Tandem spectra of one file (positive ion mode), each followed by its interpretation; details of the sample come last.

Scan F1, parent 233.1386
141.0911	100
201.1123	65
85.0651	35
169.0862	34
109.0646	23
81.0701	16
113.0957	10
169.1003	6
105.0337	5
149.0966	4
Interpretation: C11H21O5+; most likely C11H20O5 as [M+H]+. No structure assigned. Elutes at 3.4 min.
Peak formulas, by exact mass: 201.1123 = C10H17O4+ (CH4O lost); 169.0862 = C9H13O3+ (C2H8O2 lost); 149.0966 = C10H13O+ (CH8O4 lost); 141.0911 = C8H13O2+ (C3H8O3 lost); 113.0957 = C7H13O+; 109.0646 = C7H9O+; 105.0337 = C7H5O+; 85.0651 = C5H9O+; 81.0701 = C6H9+

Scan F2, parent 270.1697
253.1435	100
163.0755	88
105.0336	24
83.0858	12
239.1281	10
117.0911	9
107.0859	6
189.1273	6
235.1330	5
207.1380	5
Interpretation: Ion formula probably C14H24NO4+. Elutes at 3.5 min.
Peak formulas, by exact mass: 253.1435 = C14H21O4+ (NH3 lost); 239.1281 = C13H19O4+ (CH5N lost); 235.1330 = C14H19O3+ (H2O + NH3 lost); 207.1380 = C13H19O2+ (CH5NO2 lost); 189.1273 = C13H17O+ (CH7NO3 lost); 117.0911 = C6H13O2+; 107.0859 = C8H11+; 105.0336 = C7H5O+; 83.0858 = C6H11+

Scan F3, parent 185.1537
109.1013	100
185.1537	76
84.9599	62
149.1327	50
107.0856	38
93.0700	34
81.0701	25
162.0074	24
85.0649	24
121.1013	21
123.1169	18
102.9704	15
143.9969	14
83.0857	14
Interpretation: C11H21O2+; most likely C11H20O2 as [M+H]+. No structure assigned. Elutes at 3.5 min.
Peak formulas, by exact mass: 185.1537 = C11H21O2+ precursor; 149.1327 = C11H17+ (2 H2O lost); 123.1169 = C9H15+ (C2H6O2 lost); 121.1013 = C9H13+ (C2H8O2 lost); 109.1013 = C8H13+ (C3H8O2 lost); 107.0856 = C8H11+ (C3H10O2 lost); 93.0700 = C7H9+ (C4H12O2 lost); 85.0649 = C5H9O+; 83.0857 = C6H11+; 81.0701 = C6H9+

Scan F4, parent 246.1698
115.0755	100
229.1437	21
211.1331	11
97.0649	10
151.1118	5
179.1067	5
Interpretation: Composition C12H24NO4+; not identified further. Elutes at 3.6 min.
Peak formulas, by exact mass: 229.1437 = C12H21O4+ (NH3 lost); 211.1331 = C12H19O3+ (H2O + NH3 lost); 179.1067 = C11H15O2+ (CH9NO2 lost); 151.1118 = C10H15O+ (C2H9NO3 lost); 115.0755 = C6H11O2+; 97.0649 = C6H9O+

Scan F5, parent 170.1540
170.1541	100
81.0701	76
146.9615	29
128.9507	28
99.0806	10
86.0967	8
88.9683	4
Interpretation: Composition C10H20NO+; not identified further. Elutes at 3.8 min.
Peak formulas, by exact mass: 170.1541 = C10H20NO+ precursor; 99.0806 = C6H11O+ (C4H9N lost); 86.0967 = C5H12N+ (C5H8O lost); 81.0701 = C6H9+ (C4H11NO lost)

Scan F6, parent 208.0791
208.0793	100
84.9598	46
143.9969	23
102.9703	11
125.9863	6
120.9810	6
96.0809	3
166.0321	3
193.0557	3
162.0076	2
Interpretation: No confident match or formula. Elutes at 3.8 min.

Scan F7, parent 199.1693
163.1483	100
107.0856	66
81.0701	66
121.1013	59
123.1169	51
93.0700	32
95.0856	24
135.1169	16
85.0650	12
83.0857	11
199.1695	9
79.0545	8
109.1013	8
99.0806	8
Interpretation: C12H23O2+; most likely C12H22O2 as [M+H]+. No structure assigned. Elutes at 3.8 min.
Peak formulas, by exact mass: 199.1695 = C12H23O2+ precursor; 163.1483 = C12H19+ (2 H2O lost); 135.1169 = C10H15+ (C2H8O2 lost); 123.1169 = C9H15+ (C3H8O2 lost); 121.1013 = C9H13+ (C3H10O2 lost); 109.1013 = C8H13+ (C4H10O2 lost); 107.0856 = C8H11+ (C4H12O2 lost); 99.0806 = C6H11O+; 95.0856 = C7H11+; 93.0700 = C7H9+; 85.0650 = C5H9O+; 83.0857 = C6H11+; 81.0701 = C6H9+; 79.0545 = C6H7+

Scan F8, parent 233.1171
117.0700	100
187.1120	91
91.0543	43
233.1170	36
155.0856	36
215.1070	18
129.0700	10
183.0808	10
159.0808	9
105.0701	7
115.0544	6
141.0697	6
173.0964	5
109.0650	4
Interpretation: Putatively Dihydrokavain (C14H16O3, [M+H]+): COC1=CC(=O)OC(CCc2ccccc2)C1. Elutes at 3.9 min.
Peak formulas, by exact mass: 233.1170 = C14H17O3+ precursor; 215.1070 = C14H15O2+ (H2O lost); 187.1120 = C13H15O+ (CH2O2 lost); 183.0808 = C13H11O+ (CH6O2 lost); 173.0964 = C12H13O+ (C2H4O2 lost); 159.0808 = C11H11O+ (C3H6O2 lost); 155.0856 = C12H11+ (C2H6O3 lost); 141.0697 = C11H9+ (C3H8O3 lost); 129.0700 = C10H9+; 117.0700 = C9H9+; 115.0544 = C9H7+; 109.0650 = C7H9O+; 105.0701 = C8H9+ (piece *CCc1ccccc1); 91.0543 = C7H7+ benzyl/tropylium

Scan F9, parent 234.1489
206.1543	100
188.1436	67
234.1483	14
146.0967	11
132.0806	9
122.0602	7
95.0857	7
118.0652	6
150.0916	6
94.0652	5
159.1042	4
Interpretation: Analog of fusaric acid (CCCCc1ccc(C(=O)O)nc1); mass difference +54.0470, +C4H6. Likely C14H19NO2, observed as [M+H]+. The scaffold is a hypothesis. Elutes at 4.1 min.
Peak formulas, by exact mass: 234.1483 = C14H20NO2+ precursor; 206.1543 = C13H20NO+ (CO lost); 188.1436 = C13H18N+ (CH2O2 lost); 146.0967 = C10H12N+ (C4H8O2 lost); 132.0806 = C9H10N+; 118.0652 = C8H8N+; 94.0652 = C6H8N+

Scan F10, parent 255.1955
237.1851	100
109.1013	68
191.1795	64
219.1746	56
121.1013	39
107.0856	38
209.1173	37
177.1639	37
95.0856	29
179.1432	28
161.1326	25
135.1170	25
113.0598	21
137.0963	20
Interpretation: Composition C15H27O3+; not identified further. Elutes at 4.2 min.
Peak formulas, by exact mass: 237.1851 = C15H25O2+ (H2O lost); 219.1746 = C15H23O+ (2 H2O lost); 191.1795 = C14H23+ (CH2O2 + H2O lost); 179.1432 = C12H19O+ (C3H8O2 lost); 177.1639 = C13H21+ (C2H6O3 lost); 161.1326 = C12H17+ (C3H10O3 lost); 137.0963 = C9H13O+; 135.1170 = C10H15+; 121.1013 = C9H13+; 113.0598 = C6H9O2+; 109.1013 = C8H13+; 107.0856 = C8H11+; 95.0856 = C7H11+

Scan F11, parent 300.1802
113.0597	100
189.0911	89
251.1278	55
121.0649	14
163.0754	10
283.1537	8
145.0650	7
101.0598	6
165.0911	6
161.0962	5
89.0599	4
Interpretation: Composition C15H26NO5+; not identified further. Elutes at 4.2 min.
Peak formulas, by exact mass: 283.1537 = C15H23O5+ (NH3 lost); 251.1278 = C14H19O4+ (CH7NO lost); 189.0911 = C12H13O2+; 165.0911 = C10H13O2+; 163.0754 = C10H11O2+; 161.0962 = C11H13O+; 145.0650 = C10H9O+; 121.0649 = C8H9O+; 113.0597 = C6H9O2+; 101.0598 = C5H9O2+; 89.0599 = C4H9O2+

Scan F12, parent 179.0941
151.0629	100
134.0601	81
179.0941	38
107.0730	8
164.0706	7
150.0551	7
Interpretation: Unassigned. Elutes at 4.3 min.

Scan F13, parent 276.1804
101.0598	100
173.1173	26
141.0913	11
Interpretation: Ion formula probably C13H26NO5+. Elutes at 4.3 min.
Peak formulas, by exact mass: 173.1173 = C9H17O3+; 141.0913 = C8H13O2+; 101.0598 = C5H9O2+

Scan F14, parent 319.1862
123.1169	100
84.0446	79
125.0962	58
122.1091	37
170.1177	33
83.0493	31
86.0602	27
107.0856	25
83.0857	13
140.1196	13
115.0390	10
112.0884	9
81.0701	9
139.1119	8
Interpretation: C14H27N2O6+; most likely C14H23NO6 as [M+NH4]+. No structure assigned. This ion alone may not settle the call. Elutes at 4.5 min.
Peak formulas, by exact mass: 170.1177 = C9H16NO2+; 139.1119 = C9H15O+; 125.0962 = C8H13O+; 123.1169 = C9H15+; 115.0390 = C5H7O3+; 107.0856 = C8H11+; 86.0602 = C4H8NO+; 84.0446 = C4H6NO+; 83.0857 = C6H11+; 83.0493 = C5H7O+; 81.0701 = C6H9+

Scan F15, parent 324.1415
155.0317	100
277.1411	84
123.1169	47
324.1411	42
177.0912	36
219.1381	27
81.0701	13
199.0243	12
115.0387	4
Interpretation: C14H23NNaO6+; most likely C14H23NO6 as [M+Na]+. No structure assigned. Elutes at 4.5 min.
Peak formulas, by exact mass: 324.1411 = C14H23NNaO6+ precursor; 199.0243 = C8H7O6+; 177.0912 = C11H13O2+; 155.0317 = C5H8NaO4+; 123.1169 = C9H15+; 115.0387 = C5H7O3+; 81.0701 = C6H9+

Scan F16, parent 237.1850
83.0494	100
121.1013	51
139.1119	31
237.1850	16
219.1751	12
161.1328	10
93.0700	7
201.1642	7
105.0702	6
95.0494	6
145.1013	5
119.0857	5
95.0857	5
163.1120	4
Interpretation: C15H25O2+; most likely C15H24O2 as [M+H]+. No structure assigned. Elutes at 4.7 min.
Peak formulas, by exact mass: 237.1850 = C15H25O2+ precursor; 219.1751 = C15H23O+ (H2O lost); 201.1642 = C15H21+ (2 H2O lost); 163.1120 = C11H15O+ (C4H10O lost); 161.1328 = C12H17+ (C3H8O2 lost); 139.1119 = C9H15O+ (C6H10O lost); 121.1013 = C9H13+; 119.0857 = C9H11+; 105.0702 = C8H9+; 95.0857 = C7H11+; 95.0494 = C6H7O+; 93.0700 = C7H9+; 83.0494 = C5H7O+

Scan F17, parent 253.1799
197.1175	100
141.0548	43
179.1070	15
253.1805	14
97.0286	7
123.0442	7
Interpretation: C15H25O3+; most likely C15H24O3 as [M+H]+. No structure assigned. Elutes at 4.7 min.
Possible structures for C15H24O3 [M+H]+ (probability): 5,7-ditert-butyl-8-oxabicyclo[3.2.1]octane-3,6-dione, CC(C)(C)C1C(=O)C2(C(C)(C)C)CC(=O)CC1O2, p=0.09; CC(C)(C)CC(=O)C=CC=CC(=O)OC(C)(C)C (in silico), p=0.04; none of these, p=0.87
Peak formulas, by exact mass: 253.1805 = C15H25O3+ precursor; 197.1175 = C11H17O3+ (C4H8 lost); 179.1070 = C11H15O2+ (C4H10O lost); 141.0548 = C7H9O3+; 123.0442 = C7H7O2+; 97.0286 = C5H5O2+

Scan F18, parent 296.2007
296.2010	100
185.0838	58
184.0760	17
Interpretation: Composition C20H26NO+; not identified further. Elutes at 4.8 min.
Peak formulas, by exact mass: 296.2010 = C20H26NO+ precursor; 185.0838 = C12H11NO+•; 184.0760 = C12H10NO+

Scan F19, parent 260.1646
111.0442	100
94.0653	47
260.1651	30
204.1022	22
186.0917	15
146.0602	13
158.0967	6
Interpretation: C16H22NO2+; most likely C16H21NO2 as [M+H]+. No structure assigned. Elutes at 4.8 min.
Peak formulas, by exact mass: 260.1651 = C16H22NO2+ precursor; 204.1022 = C12H14NO2+ (C4H8 lost); 186.0917 = C12H12NO+ (C4H10O lost); 158.0967 = C11H12N+; 146.0602 = C9H8NO+; 111.0442 = C6H7O2+; 94.0653 = C6H8N+

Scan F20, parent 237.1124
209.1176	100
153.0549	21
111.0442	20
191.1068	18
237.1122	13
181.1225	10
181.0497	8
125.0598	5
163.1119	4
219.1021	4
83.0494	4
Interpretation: Composition C13H17O4+; not identified further. Elutes at 4.9 min.
Peak formulas, by exact mass: 237.1122 = C13H17O4+ precursor; 219.1021 = C13H15O3+ (H2O lost); 209.1176 = C12H17O3+ (CO lost); 191.1068 = C12H15O2+ (CH2O2 lost); 181.1225 = C11H17O2+ (C2O2 lost); 181.0497 = C9H9O4+ (C4H8 lost); 163.1119 = C11H15O+ (C2H2O3 lost); 153.0549 = C8H9O3+ (C5H8O lost); 125.0598 = C7H9O2+; 111.0442 = C6H7O2+; 83.0494 = C5H7O+

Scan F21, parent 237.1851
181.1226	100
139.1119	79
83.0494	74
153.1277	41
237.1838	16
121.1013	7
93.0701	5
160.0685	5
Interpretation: Composition C15H25O2+; not identified further. Elutes at 5.0 min.
Peak formulas, by exact mass: 237.1838 = C15H25O2+ precursor; 181.1226 = C11H17O2+ (C4H8 lost); 153.1277 = C10H17O+ (C5H8O lost); 139.1119 = C9H15O+ (C6H10O lost); 121.1013 = C9H13+; 93.0701 = C7H9+; 83.0494 = C5H7O+

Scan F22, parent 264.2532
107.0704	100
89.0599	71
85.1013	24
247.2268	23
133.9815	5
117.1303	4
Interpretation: C14H34NO3+; most likely C14H30O3 as [M+NH4]+. No structure assigned. Elutes at 5.1 min.
Possible structures for C14H30O3 [M+NH4]+ (probability): 2-(2-decoxyethoxy)ethanol, CCCCCCCCCCOCCOCCO, p=0.30; 2-[2-(8-methylnonoxy)ethoxy]ethanol, CC(C)CCCCCCCOCCOCCO, p=0.07; none of these, p=0.63
Peak formulas, by exact mass: 247.2268 = C14H31O3+ (NH3 lost); 107.0704 = C4H11O3+; 85.1013 = C6H13+

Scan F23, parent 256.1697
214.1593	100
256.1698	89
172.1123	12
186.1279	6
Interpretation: Composition C17H22NO+; not identified further. Elutes at 5.3 min.
Peak formulas, by exact mass: 256.1698 = C17H22NO+ precursor; 214.1593 = C15H20N+ (C2H2O lost); 186.1279 = C13H16N+ (C4H6O lost); 172.1123 = C12H14N+ (C5H8O lost)

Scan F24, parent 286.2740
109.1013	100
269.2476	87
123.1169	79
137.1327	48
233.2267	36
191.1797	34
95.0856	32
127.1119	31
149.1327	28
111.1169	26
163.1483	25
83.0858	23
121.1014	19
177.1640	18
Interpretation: C17H36NO2+; most likely C17H32O2 as [M+NH4]+. No structure assigned. Elutes at 5.4 min.
Peak formulas, by exact mass: 269.2476 = C17H33O2+ (NH3 lost); 233.2267 = C17H29+ (2 H2O + NH3 lost); 191.1797 = C14H23+ (C3H13NO2 lost); 149.1327 = C11H17+; 137.1327 = C10H17+; 127.1119 = C8H15O+; 123.1169 = C9H15+; 121.1014 = C9H13+; 111.1169 = C8H15+; 109.1013 = C8H13+; 95.0856 = C7H11+; 83.0858 = C6H11+

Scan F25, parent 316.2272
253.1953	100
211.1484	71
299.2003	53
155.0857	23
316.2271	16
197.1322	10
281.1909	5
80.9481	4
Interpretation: Composition C20H30NO2+; not identified further. Elutes at 5.4 min.
Peak formulas, by exact mass: 316.2271 = C20H30NO2+ precursor; 299.2003 = C20H27O2+ (NH3 lost); 281.1909 = C20H25O+ (H2O + NH3 lost); 253.1953 = C19H25+ (CH5NO2 lost); 211.1484 = C16H19+; 197.1322 = C15H17+; 155.0857 = C12H11+

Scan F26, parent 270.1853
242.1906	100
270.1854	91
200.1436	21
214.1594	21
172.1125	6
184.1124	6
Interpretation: C18H24NO+; most likely C18H23NO as [M+H]+. No structure assigned. Elutes at 5.5 min.
Peak formulas, by exact mass: 270.1854 = C18H24NO+ precursor; 242.1906 = C17H24N+ (CO lost); 214.1594 = C15H20N+ (C3H4O lost); 200.1436 = C14H18N+ (C4H6O lost); 184.1124 = C13H14N+ (C5H10O lost); 172.1125 = C12H14N+ (C6H10O lost)

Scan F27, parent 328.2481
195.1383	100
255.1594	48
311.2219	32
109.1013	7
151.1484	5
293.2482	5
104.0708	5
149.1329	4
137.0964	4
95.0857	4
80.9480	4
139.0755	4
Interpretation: Composition C18H34NO4+; not identified further. Elutes at 5.5 min.
Peak formulas, by exact mass: 311.2219 = C18H31O4+ (NH3 lost); 255.1594 = C14H23O4+ (C4H11N lost); 195.1383 = C12H19O2+; 151.1484 = C11H19+; 149.1329 = C11H17+; 139.0755 = C8H11O2+; 137.0964 = C9H13O+; 109.1013 = C8H13+; 95.0857 = C7H11+

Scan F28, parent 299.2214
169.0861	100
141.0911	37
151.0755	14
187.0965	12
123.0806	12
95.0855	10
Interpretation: C17H31O4+; most likely C17H30O4 as [M+H]+. No structure assigned. Elutes at 5.5 min.
Peak formulas, by exact mass: 187.0965 = C9H15O4+; 169.0861 = C9H13O3+; 151.0755 = C9H11O2+; 141.0911 = C8H13O2+; 123.0806 = C8H11O+; 95.0855 = C7H11+

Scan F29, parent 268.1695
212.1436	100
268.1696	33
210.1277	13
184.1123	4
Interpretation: Composition C18H22NO+; not identified further. Elutes at 5.5 min.
Peak formulas, by exact mass: 268.1696 = C18H22NO+ precursor; 212.1436 = C15H18N+ (C3H4O lost); 210.1277 = C15H16N+ (C3H6O lost); 184.1123 = C13H14N+ (C5H8O lost)

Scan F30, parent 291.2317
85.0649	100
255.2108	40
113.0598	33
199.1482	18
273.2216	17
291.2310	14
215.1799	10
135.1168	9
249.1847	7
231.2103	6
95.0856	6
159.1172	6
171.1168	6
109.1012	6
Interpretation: Composition C19H31O2+; not identified further. Elutes at 5.6 min.
Peak formulas, by exact mass: 291.2310 = C19H31O2+ precursor; 273.2216 = C19H29O+ (H2O lost); 255.2108 = C19H27+ (2 H2O lost); 249.1847 = C16H25O2+ (C3H6 lost); 231.2103 = C17H27+ (C2H4O2 lost); 215.1799 = C16H23+ (C3H8O2 lost); 159.1172 = C12H15+; 135.1168 = C10H15+; 113.0598 = C6H9O2+; 109.1012 = C8H13+; 95.0856 = C7H11+; 85.0649 = C5H9O+

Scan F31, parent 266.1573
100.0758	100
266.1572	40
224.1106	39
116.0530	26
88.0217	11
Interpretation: C15H24NOS+; most likely C15H23NOS as [M+H]+. No structure assigned. Elutes at 5.7 min.
Peak formulas, by exact mass: 266.1572 = C15H24NOS+ precursor; 224.1106 = C12H18NOS+ (C3H6 lost); 116.0530 = C5H10NS+; 100.0758 = C5H10NO+; 88.0217 = C3H6NS+

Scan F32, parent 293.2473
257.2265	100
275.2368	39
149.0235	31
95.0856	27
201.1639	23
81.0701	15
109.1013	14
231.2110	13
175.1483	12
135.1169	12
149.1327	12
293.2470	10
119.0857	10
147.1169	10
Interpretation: C19H33O2+; most likely C19H32O2 as [M+H]+. No structure assigned. Elutes at 5.7 min.
Peak formulas, by exact mass: 293.2470 = C19H33O2+ precursor; 275.2368 = C19H31O+ (H2O lost); 257.2265 = C19H29+ (2 H2O lost); 231.2110 = C17H27+ (C2H6O2 lost); 175.1483 = C13H19+; 149.1327 = C11H17+; 147.1169 = C11H15+; 135.1169 = C10H15+; 119.0857 = C9H11+; 109.1013 = C8H13+; 95.0856 = C7H11+; 81.0701 = C6H9+

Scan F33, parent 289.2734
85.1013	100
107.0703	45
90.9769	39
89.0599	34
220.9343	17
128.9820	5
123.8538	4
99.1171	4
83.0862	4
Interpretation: C17H37O3+; most likely C17H36O3 as [M+H]+. No structure assigned. Likely class: Organooxygen compounds. Elutes at 5.8 min.
Possible structures for C17H36O3 [M+H]+ (probability): 2-(2-tridecoxyethoxy)ethanol, CCCCCCCCCCCCCOCCOCCO, p=0.39; 2-[2-(11-methyldodecoxy)ethoxy]ethanol, CC(C)CCCCCCCCCCOCCOCCO, p=0.04; CCC(C)CCCCCCCCCOCCOCCO (in silico), p=0.03; none of these, p=0.54
Peak formulas, by exact mass: 107.0703 = C4H11O3+; 99.1171 = C7H15+; 85.1013 = C6H13+; 83.0862 = C6H11+

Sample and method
Organism: Homo sapiens
Mass spectrometer: Q Exactive
This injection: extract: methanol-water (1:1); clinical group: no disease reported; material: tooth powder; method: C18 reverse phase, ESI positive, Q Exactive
Title: phase2 1000 teeth
